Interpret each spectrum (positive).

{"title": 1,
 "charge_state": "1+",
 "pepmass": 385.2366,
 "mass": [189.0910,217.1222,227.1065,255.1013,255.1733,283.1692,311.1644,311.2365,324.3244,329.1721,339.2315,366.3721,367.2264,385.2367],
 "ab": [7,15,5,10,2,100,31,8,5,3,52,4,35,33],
 "ann": ["C12H13O2+","C14H17O2+","C15H15O2+","C16H15O3+","","C19H23O2+","C20H23O3+","C22H31O+","","","C23H31O2+","","C24H31O3+","C24H33O4+ (precursor)"]}
-> Composition C24H33O4+; not identified further. Retention time: 2024 s.

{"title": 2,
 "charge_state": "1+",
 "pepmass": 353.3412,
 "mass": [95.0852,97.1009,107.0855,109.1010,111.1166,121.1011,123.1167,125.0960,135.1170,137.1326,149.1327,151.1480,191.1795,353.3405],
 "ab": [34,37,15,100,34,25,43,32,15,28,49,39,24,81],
 "ann": ["C7H11+","C7H13+","C8H11+","C8H13+","C8H15+","C9H13+","C9H15+","C8H13O+","C10H15+","C10H17+","C11H17+","C11H19+","C14H23+","C23H45O2+ (precursor)"]}
-> C23H45O2+; most likely C23H44O2 as [M+H]+. No structure assigned. Retention time: 2030 s.

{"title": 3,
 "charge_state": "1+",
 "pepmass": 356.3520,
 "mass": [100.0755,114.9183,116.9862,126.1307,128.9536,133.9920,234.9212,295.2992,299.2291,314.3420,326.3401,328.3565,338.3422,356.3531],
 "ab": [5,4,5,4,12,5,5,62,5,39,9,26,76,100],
 "ann": ["C5H10NO+","","","","","","","C20H39O+","","C20H44NO+","","C21H46NO+","C22H44NO+","C22H46NO2+ (precursor)"]}
-> Composition C22H46NO2+; not identified further. Retention time: 2033 s.
Chance of each structure for C22H45NO2 [M+H]+: 6-(hexadecylamino)hexanoic acid, CCCCCCCCCCCCCCCCNCCCCCC(=O)O: 12%; Arachidoyl Ethanolamide, CCCCCCCCCCCCCCCCCCCC(=O)NCCO: 5%; 18-morpholin-4-yloctadecan-7-ol, CCCCCCC(O)CCCCCCCCCCCN1CCOCC1: 4%; not listed: 79%

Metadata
Sample origin: Homo sapiens
MS platform: LTQ Orbitrap Velos
Run details: method: lipidomics LC-MS/MS, positive mode, HSS T3, LTQ Orbitrap Velos; material: primary lung fibroblasts; time: 0 h; treatment: mock infection (no virus)
Title: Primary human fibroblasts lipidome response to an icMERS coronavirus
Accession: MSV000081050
